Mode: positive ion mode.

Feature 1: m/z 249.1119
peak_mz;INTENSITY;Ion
129.070;7;C10H9+
131.086;10;C10H11+
157.065;5;C11H9O+ (C3H8O3 lost)
159.080;21;C11H11O+ (C3H6O3 lost)
161.096;6;C11H13O+ (C3H4O3 lost)
171.080;4;C12H11O+ (C2H6O3 lost)
187.075;18;C12H11O2+ (C2H6O2 lost)
188.079;4;
189.091;10;C12H13O2+ (C2H4O2 lost)
204.078;10;C12H12O3+•
216.078;3;C13H12O3+•
221.117;4;C13H17O3+ (CO lost)
231.101;7;C14H15O3+ (H2O lost)
249.112;100;C14H17O4+ precursor
Result: The ion is C14H17O4+. Estimated probability 1.00. Elutes at 2.5 min.

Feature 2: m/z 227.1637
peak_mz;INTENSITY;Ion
81.070;18;C6H9+
97.102;22;C7H13+
99.044;24;C5H7O2+
107.086;22;C8H11+
109.101;80;C8H13+
121.101;18;C9H13+
123.081;46;C8H11O+
125.096;100;C8H13O+
127.112;27;C8H15O+
133.101;22;
151.112;49;C10H15O+ (C3H8O2 lost)
168.138;32;
191.143;20;C13H19O+ (2 H2O lost)
209.153;47;C13H21O2+ (H2O lost)
Result: The ion is C13H23O3+. Estimated probability 1.00. Elutes at 2.6 min.

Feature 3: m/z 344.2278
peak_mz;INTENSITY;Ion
86.097;4;
87.044;6;C4H7O2+
89.060;100;C4H9O2+
90.063;5;
114.092;4;
123.044;5;C7H7O2+
133.086;73;
134.089;5;
177.112;18;C8H17O4+
187.108;5;
193.049;3;
265.142;3;
327.201;42;C14H31O8+ (NH3 lost)
328.205;9;
Result: [M+NH4]+ of C14H30O8: heptaethylene glycol, OCCOCCOCCOCCOCCOCCOCCO. Likely class: Organooxygen compounds. Estimated probability 0.93. Elutes at 1.9 min.
Chance of each structure for C14H30O8 [M+NH4]+: heptaethylene glycol, OCCOCCOCCOCCOCCOCCOCCO 93%; something else 7%

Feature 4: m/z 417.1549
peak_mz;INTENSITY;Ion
89.060;9;C4H9O2+
99.044;24;C5H7O2+
114.092;7;
125.096;9;C8H13O+
167.070;100;C9H11O3+
168.074;10;
173.060;23;C11H9O2+
181.049;57;C9H9O4+
191.070;38;C11H11O3+
205.086;8;C12H13O3+
227.127;9;
233.080;9;C13H13O4+
387.143;10;C21H23O7+ (CH2O lost)
417.153;19;C22H25O8+ precursor
Result: The ion is C22H25O8+. Estimated probability 0.96. Elutes at 3.6 min.

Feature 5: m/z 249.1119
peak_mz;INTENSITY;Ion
117.091;5;C6H13O2+
119.086;6;C9H11+
129.070;6;C10H9+
131.086;12;C10H11+
145.101;4;C11H13+
157.067;5;
159.080;21;C11H11O+ (C3H6O3 lost)
161.096;7;C11H13O+ (C3H4O3 lost)
171.080;5;C12H11O+ (C2H6O3 lost)
187.075;18;C12H11O2+ (C2H6O2 lost)
189.091;10;C12H13O2+ (C2H4O2 lost)
204.079;10;C12H12O3+•
231.102;7;C14H15O3+ (H2O lost)
249.112;100;C14H17O4+ precursor
Result: The ion is C14H17O4+. Estimated probability 1.00. Elutes at 2.4 min.

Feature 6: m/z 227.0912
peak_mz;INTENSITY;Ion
93.070;10;C7H9+
95.049;9;C6H7O+
95.086;15;C7H11+
107.086;11;C8H11+
123.044;12;C7H7O2+
123.081;15;C8H11O+
125.060;10;C7H9O2+
140.047;41;C7H8O3+•
155.070;92;C8H11O3+ (C3H4O2 lost)
167.070;30;C9H11O3+ (C2H4O2 lost)
181.049;100;C9H9O4+ (C2H6O lost)
182.053;12;
209.081;39;C11H13O4+ (H2O lost)
227.091;30;C11H15O5+ precursor
Result: The ion is C11H15O5+. Likely class: Organooxygen compounds. Estimated probability 1.00. Elutes at 2.0 min.

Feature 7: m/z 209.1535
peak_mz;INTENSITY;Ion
93.070;62;C7H9+
99.044;100;C5H7O2+
99.081;59;C6H11O+
107.086;39;C8H11+
109.065;48;C7H9O+
109.101;44;C8H13+
121.065;39;C8H9O+ (C5H12O lost)
123.081;91;C8H11O+ (C5H10O lost)
125.096;38;C8H13O+ (C5H8O lost)
133.101;78;
149.060;44;
151.112;95;C10H15O+ (C3H6O lost)
153.091;62;C9H13O2+ (C4H8 lost)
183.080;46;
Result: The ion is C13H21O2+. Estimated probability 1.00. Elutes at 2.4 min.

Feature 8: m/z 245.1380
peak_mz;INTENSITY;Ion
79.055;8;C6H7+
81.070;7;C6H9+
83.086;20;C6H11+
97.101;79;C7H13+
107.086;21;C8H11+
125.096;100;C8H13O+
126.099;11;
135.080;9;C9H11O+
153.091;7;C9H13O2+ (C3H8O3 lost)
171.101;24;C9H15O3+ (C3H6O2 lost)
189.112;82;C9H17O4+ (C3H4O lost)
190.115;10;
227.127;35;C12H19O4+ (H2O lost)
245.138;80;C12H21O5+ precursor
Result: The ion is C12H21O5+. Estimated probability 0.99. Elutes at 2.7 min.

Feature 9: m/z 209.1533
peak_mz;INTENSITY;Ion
95.086;21;C7H11+
99.044;29;C5H7O2+
107.086;35;C8H11+
109.065;27;C7H9O+
109.101;35;C8H13+
121.101;29;C9H13+ (C4H8O2 lost)
123.080;68;C8H11O+ (C5H10O lost)
133.101;100;
135.080;28;C9H11O+ (C4H10O lost)
137.096;64;C9H13O+ (C4H8O lost)
149.132;32;C11H17+ (C2H4O2 lost)
151.112;75;C10H15O+ (C3H6O lost)
191.143;23;C13H19O+ (H2O lost)
209.153;43;C13H21O2+ precursor
Result: The ion is C13H21O2+. Estimated probability 1.00. Elutes at 2.5 min.

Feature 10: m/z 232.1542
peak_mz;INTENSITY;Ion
86.097;100;C5H12N+
95.086;14;C7H11+
100.040;26;C4H6NO2+
100.076;56;C5H10NO+
101.025;30;
114.092;16;C6H12NO+
118.086;20;C5H12NO2+
132.102;19;C6H14NO2+
140.107;13;C8H14NO+ (C3H8O3 lost)
168.104;33;
173.099;15;
186.112;48;C9H16NO3+ (C2H6O lost)
214.111;20;
214.147;22;
Result: The ion is C11H22NO4+. Estimated probability 0.99. Elutes at 2.1 min.

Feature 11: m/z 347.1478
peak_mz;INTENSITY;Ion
137.060;14;C8H9O2+
147.044;23;C9H7O2+
149.060;15;C9H9O2+
153.054;13;C8H9O3+
167.070;45;C9H11O3+
175.075;56;C11H11O2+
181.086;48;C10H13O3+
211.075;100;C14H11O2+
212.079;20;
225.091;13;C15H13O2+
251.106;17;C17H15O2+ (C2H8O4 lost)
253.085;19;C16H13O3+ (C3H10O3 lost)
275.106;14;C19H15O2+ (H8O4 lost)
301.106;16;C17H17O5+ (C2H6O lost)
Result: The ion is C19H23O6+. Estimated probability 0.99. Elutes at 2.1 min.

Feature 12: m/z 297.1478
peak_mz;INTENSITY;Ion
99.081;25;C6H11O+
107.049;55;C7H7O+
131.049;41;C9H7O+
132.057;19;C9H8O+•
133.065;100;C9H9O+
199.075;28;C13H11O2+ (C6H10O lost)
211.075;38;C14H11O2+ (C5H10O lost)
223.075;25;C15H11O2+ (C4H10O lost)
225.091;12;C15H13O2+ (C4H8O lost)
237.091;67;C16H13O2+ (C3H8O lost)
238.094;14;
279.137;79;C19H19O2+ (H2O lost)
280.140;21;
297.148;44;C19H21O3+ precursor
Result: The ion is C19H21O3+. Estimated probability 0.98. Elutes at 3.0 min.

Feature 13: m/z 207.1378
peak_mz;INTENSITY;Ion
85.029;98;C4H5O2+
105.070;24;C8H9+
107.086;18;C8H11+
109.101;19;C8H13+ (C5H6O2 lost)
119.086;27;C9H11+ (C4H8O2 lost)
121.101;21;C9H13+ (C4H6O2 lost)
123.081;21;C8H11O+ (C5H8O lost)
123.117;86;C9H15+ (C4H4O2 lost)
125.060;15;C7H9O2+ (C6H10 lost)
145.101;22;C11H13+ (C2H6O2 lost)
147.117;38;C11H15+ (C2H4O2 lost)
149.096;51;C10H13O+ (C3H6O lost)
189.127;24;C13H17O+ (H2O lost)
207.138;100;C13H19O2+ precursor
Result: The ion is C13H19O2+. Estimated probability 1.00. Elutes at 1.9 min.

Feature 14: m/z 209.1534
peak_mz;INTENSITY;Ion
81.070;9;C6H9+
107.086;20;C8H11+
109.065;14;C7H9O+
109.101;10;C8H13+
121.101;16;C9H13+ (C4H8O2 lost)
133.101;100;
134.104;12;
135.080;24;C9H11O+ (C4H10O lost)
137.096;75;C9H13O+ (C4H8O lost)
138.099;8;
149.132;20;C11H17+ (C2H4O2 lost)
151.111;7;C10H15O+ (C3H6O lost)
173.132;7;C13H17+ (2 H2O lost)
191.143;7;C13H19O+ (H2O lost)
Result: The ion is C13H21O2+. Estimated probability 1.00. Elutes at 2.7 min.

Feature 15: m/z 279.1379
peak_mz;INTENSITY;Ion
107.049;10;C7H7O+
117.070;8;C9H9+
128.107;9;
131.049;6;C9H7O+
135.080;20;C9H11O+
199.075;9;C13H11O2+ (C6H8 lost)
211.075;58;C14H11O2+ (C5H8 lost)
212.078;11;
223.075;7;C15H11O2+ (C4H8 lost)
225.091;55;C15H13O2+ (C4H6 lost)
226.094;10;
237.091;54;C16H13O2+ (C3H6 lost)
238.094;13;
279.138;100;C19H19O2+ precursor
Result: The ion is C19H19O2+. Estimated probability 0.99. Elutes at 2.4 min.

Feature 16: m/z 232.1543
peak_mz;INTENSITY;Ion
86.061;11;C4H8NO+
99.044;10;C5H7O2+
111.081;16;C7H11O+
139.077;24;
154.123;28;C9H16NO+ (C2H6O3 lost)
158.997;17;
172.133;100;C9H18NO2+ (C2H4O2 lost)
173.137;11;
181.097;10;
186.149;11;C10H20NO2+ (CH2O2 lost)
213.078;14;
214.144;15;C11H20NO3+ (H2O lost)
222.083;12;
232.157;46;C11H22NO4+ precursor
Result: The ion is C11H22NO4+. Estimated probability 1.00. Elutes at 1.9 min.

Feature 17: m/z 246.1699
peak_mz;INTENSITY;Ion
83.086;62;C6H11+
95.050;38;C6H7O+
111.044;34;C6H7O2+
111.081;41;C7H11O+
123.081;27;C8H11O+
157.086;39;C8H13O3+ (C4H11NO lost)
175.096;100;C8H15O4+ (C4H9N lost)
182.117;28;C10H16NO2+ (C2H8O2 lost)
199.111;41;
200.128;68;C10H18NO3+ (C2H6O lost)
211.114;21;
211.136;86;
228.123;20;
246.169;97;C12H24NO4+ precursor
Result: The ion is C12H24NO4+. Estimated probability 0.97. Elutes at 2.1 min.

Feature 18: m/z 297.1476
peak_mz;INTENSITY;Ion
107.049;28;C7H7O+
114.092;89;
131.049;27;C9H7O+
132.057;14;C9H8O+•
133.065;15;C9H9O+
161.096;11;C11H13O+
199.075;16;C13H11O2+ (C6H10O lost)
211.075;100;C14H11O2+ (C5H10O lost)
212.079;18;
225.091;40;C15H13O2+ (C4H8O lost)
237.091;31;C16H13O2+ (C3H8O lost)
241.086;19;C15H13O3+ (C4H8 lost)
279.137;70;C19H19O2+ (H2O lost)
280.140;17;
Result: Ion C19H21O3+, likely [M+H]+ of C19H20O3; structure open. Estimated probability 0.96. Elutes at 3.1 min.
Chance of each structure for C19H20O3 [M+H]+: Acerogenin L, O=C1CCCCc2ccc(cc2)Oc2cc(ccc2O)CC1 6%; Oc1ccc2cc1Oc1ccc(cc1)CCC(O)CCC=C2 (in silico) 4%; something else 90%

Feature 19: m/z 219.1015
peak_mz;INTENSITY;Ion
129.070;11;C10H9+ (C3H6O3 lost)
131.085;19;C10H11+ (C3H4O3 lost)
141.070;12;C11H9+ (C2H6O3 lost)
157.065;13;C11H9O+ (C2H6O2 lost)
159.080;23;C11H11O+ (C2H4O2 lost)
169.064;10;C12H9O+ (CH6O2 lost)
174.067;33;C11H10O2+•
175.074;11;
186.067;8;
189.091;85;C12H13O2+ (CH2O lost)
190.094;13;
191.107;7;C12H15O2+ (CO lost)
201.091;32;C13H13O2+ (H2O lost)
219.101;100;C13H15O3+ precursor
Result: The ion is C13H15O3+. Possibly formed in the source. Estimated probability 1.00. Elutes at 2.3 min.

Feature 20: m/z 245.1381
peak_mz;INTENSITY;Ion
83.086;21;C6H11+
97.102;75;C7H13+
107.086;21;C8H11+
125.096;100;C8H13O+
126.099;10;
135.080;10;C9H11O+
153.091;8;C9H13O2+ (C3H8O3 lost)
171.101;19;C9H15O3+ (C3H6O2 lost)
189.112;88;C9H17O4+ (C3H4O lost)
190.115;10;
210.149;8;
227.127;22;C12H19O4+ (H2O lost)
228.159;17;
245.138;80;C12H21O5+ precursor
Result: The ion is C12H21O5+. Estimated probability 0.99. Elutes at 2.6 min.

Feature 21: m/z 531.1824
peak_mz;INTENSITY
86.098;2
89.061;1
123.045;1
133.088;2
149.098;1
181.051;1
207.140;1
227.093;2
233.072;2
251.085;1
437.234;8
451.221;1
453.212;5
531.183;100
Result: Unknown. Elutes at 2.0 min.

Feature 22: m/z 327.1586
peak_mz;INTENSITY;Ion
103.055;5;C8H7+
121.065;7;C8H9O+
131.049;14;C9H7O+
133.065;39;C9H9O+
135.080;9;C9H11O+
137.060;100;C8H9O2+
138.063;10;
145.065;7;C10H9O+
151.075;15;C9H11O2+
163.075;73;C10H11O2+
164.078;9;
263.106;6;C18H15O2+ (C2H8O2 lost)
295.132;14;C19H19O3+ (CH4O lost)
327.158;10;C20H23O4+ precursor
Result: The ion is C20H23O4+. Estimated probability 1.00. Elutes at 2.6 min.

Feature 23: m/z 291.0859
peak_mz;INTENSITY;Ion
99.044;5;
123.044;51;C7H7O2+
124.047;5;
139.039;100;C7H7O3+
140.042;9;
147.044;17;C9H7O2+
161.060;5;C10H9O2+
165.055;18;C9H9O3+
207.065;10;C11H11O4+ (C4H4O2 lost)
291.087;7;C15H15O6+ precursor
Result: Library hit: epicatechin; C15H14O6; [M+H]+; Oc1cc(O)c2c(c1)OC(c1ccc(O)c(O)c1)C(O)C2. The isomer 3`,4,4`,5,7-Pentahydroxyflavan (Oc1cc(O)c2c(c1)OC(c1ccc(O)c(O)c1)CC2O) fits about as well. Class: Phenylpropanoids and polyketides / Flavonoids. Elutes at 2.0 min.

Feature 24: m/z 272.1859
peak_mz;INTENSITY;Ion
100.076;30;C5H10NO+
109.101;8;C8H13+
128.071;6;C6H10NO2+
137.096;19;C9H13O+
154.122;46;C9H16NO+
155.126;5;
156.174;14;C10H22N+
182.117;4;C10H16NO2+ (C4H10O2 lost)
202.180;6;C11H24NO2+ (C3H2O2 lost)
226.180;100;C13H24NO2+ (CH2O2 lost)
227.183;18;
254.175;51;C14H24NO3+ (H2O lost)
255.178;10;
272.185;7;C14H26NO4+ precursor
Result: Ion C14H26NO4+, likely [M+H]+ of C14H25NO4; structure open. Estimated probability 0.81. Elutes at 3.6 min.

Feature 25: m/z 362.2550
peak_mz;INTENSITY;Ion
76.040;100;C2H6NO2+
81.070;54;C6H9+
95.086;74;C7H11+
109.101;62;C8H13+
114.092;66;C6H12NO+
143.070;45;C7H11O3+
167.070;42;C9H11O3+
199.096;33;C10H15O4+
215.179;32;C16H23+
217.106;40;C10H17O5+
233.190;44;C16H25O+
251.200;80;C16H27O2+
308.222;38;C18H30NO3+ (3 H2O lost)
326.232;76;C18H32NO4+ (2 H2O lost)
Result: Ion C18H36NO6+, likely [M+H]+ of C18H35NO6; structure open. Likely class: Carboxylic acids and derivatives. Estimated probability 0.92. Elutes at 2.8 min.
Chance of each structure for C18H35NO6 [M+H]+: O=C(O)CNC(=O)CCCCCCCC(O)C(O)CCCCCCO (in silico) 18%; something else 82%

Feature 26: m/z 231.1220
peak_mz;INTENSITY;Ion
83.086;100;C6H11+
84.089;7;
111.081;58;C7H11O+
114.092;9;
114.128;41;
129.091;12;C7H13O2+
139.075;10;C8H11O2+ (C3H8O3 lost)
157.086;35;C8H13O3+ (C3H6O2 lost)
160.133;22;
175.096;89;C8H15O4+ (C3H4O lost)
176.100;10;
213.112;45;C11H17O4+ (H2O lost)
214.143;10;
231.122;62;C11H19O5+ precursor
Result: The ion is C11H19O5+. Estimated probability 0.99. Elutes at 2.3 min.

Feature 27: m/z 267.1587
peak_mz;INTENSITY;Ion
99.044;15;C5H7O2+
101.060;12;C5H9O2+
121.101;12;C9H13+
123.080;12;C8H11O+
125.060;37;C7H9O2+
149.096;16;C10H13O+
167.106;17;C10H15O2+
191.106;18;C12H15O2+ (C3H8O2 lost)
209.117;100;C12H17O3+ (C3H6O lost)
210.120;13;
245.069;14;
249.148;29;C15H21O3+ (H2O lost)
251.127;13;
267.158;29;C15H23O4+ precursor
Result: The ion is C15H23O4+. Estimated probability 1.00. Elutes at 2.8 min.

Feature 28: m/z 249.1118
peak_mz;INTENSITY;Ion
129.070;6;C10H9+
131.086;9;C10H11+
157.065;5;C11H9O+ (C3H8O3 lost)
159.080;21;C11H11O+ (C3H6O3 lost)
161.096;6;C11H13O+ (C3H4O3 lost)
171.080;5;C12H11O+ (C2H6O3 lost)
187.075;19;C12H11O2+ (C2H6O2 lost)
188.079;3;
189.091;10;C12H13O2+ (C2H4O2 lost)
204.078;10;C12H12O3+•
219.101;3;C13H15O3+ (CH2O lost)
221.117;4;C13H17O3+ (CO lost)
231.101;7;C14H15O3+ (H2O lost)
249.112;100;C14H17O4+ precursor
Result: The ion is C14H17O4+. Possibly formed in the source. Estimated probability 1.00. Elutes at 2.4 min.

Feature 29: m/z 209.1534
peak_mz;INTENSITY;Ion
93.070;59;C7H9+
99.044;78;C5H7O2+
105.070;51;C8H9+
107.086;55;C8H11+
112.112;53;
119.086;82;C9H11+ (C4H10O2 lost)
121.101;45;C9H13+ (C4H8O2 lost)
131.086;62;C10H11+ (C3H10O2 lost)
133.101;96;
149.096;48;C10H13O+ (C3H8O lost)
151.112;100;C10H15O+ (C3H6O lost)
153.091;58;C9H13O2+ (C4H8 lost)
173.132;47;C13H17+ (2 H2O lost)
209.157;44;
Result: The ion is C13H21O2+. Estimated probability 1.00. Elutes at 2.2 min.

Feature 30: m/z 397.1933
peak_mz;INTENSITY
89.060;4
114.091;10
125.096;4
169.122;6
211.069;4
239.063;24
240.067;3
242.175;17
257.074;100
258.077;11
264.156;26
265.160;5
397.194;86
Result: Not annotated. Elutes at 3.2 min.

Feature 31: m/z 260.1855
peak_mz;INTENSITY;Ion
97.102;40;C7H13+
107.086;17;C8H11+
114.092;24;
125.096;70;C8H13O+
143.107;28;C8H15O2+
171.101;20;C9H15O3+ (C4H11NO lost)
189.112;91;C9H17O4+ (C4H9N lost)
207.102;34;
207.137;19;C13H19O2+ (2 H2O + NH3 lost)
225.148;90;C13H21O3+ (H2O + NH3 lost)
226.152;15;
243.122;24;
243.159;16;C13H23O4+ (NH3 lost)
260.186;100;C13H26NO4+ precursor
Result: The ion is C13H26NO4+. Estimated probability 0.99. Elutes at 2.5 min.

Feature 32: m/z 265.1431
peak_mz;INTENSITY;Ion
95.050;12;C6H7O+
105.070;12;C8H9+
111.044;34;C6H7O2+
119.086;13;C9H11+
145.101;13;C11H13+
147.080;19;C10H11O+
159.080;15;C11H11O+
159.117;16;C12H15+
175.075;30;C11H11O2+ (C4H10O2 lost)
187.112;14;C13H15O+ (C2H6O3 lost)
189.091;12;C12H13O2+ (C3H8O2 lost)
193.086;47;C11H13O3+ (C4H8O lost)
247.132;12;C15H19O3+ (H2O lost)
265.143;100;C15H21O4+ precursor
Result: The ion is C15H21O4+. Estimated probability 1.00. Elutes at 2.2 min.

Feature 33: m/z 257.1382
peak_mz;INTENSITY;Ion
99.044;7;C5H7O2+
105.070;16;C8H9+
123.081;6;C8H11O+
133.065;65;C9H9O+
134.068;8;
137.060;100;C8H9O2+
138.063;11;
163.075;7;C10H11O2+ (C3H10O3 lost)
165.091;39;C10H13O2+ (C3H8O3 lost)
166.095;5;
181.086;5;C10H13O3+ (C3H8O2 lost)
183.101;8;C10H15O3+ (C3H6O2 lost)
185.081;8;C9H13O4+ (C4H8O lost)
221.117;5;C13H17O3+ (2 H2O lost)
Result: The ion is C13H21O5+. Estimated probability 0.99. Elutes at 1.9 min.

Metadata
Source given for the study: environmental samples
Acquired on: Q Exactive
Study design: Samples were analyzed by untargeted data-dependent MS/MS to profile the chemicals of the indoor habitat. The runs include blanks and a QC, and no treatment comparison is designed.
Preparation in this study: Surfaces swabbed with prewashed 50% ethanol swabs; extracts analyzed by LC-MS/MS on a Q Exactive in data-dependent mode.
Extract: 50% ethanol swab
Setting: roommates apartment
Material: surface swab
Title: MS Human Habitat Group 4
Repository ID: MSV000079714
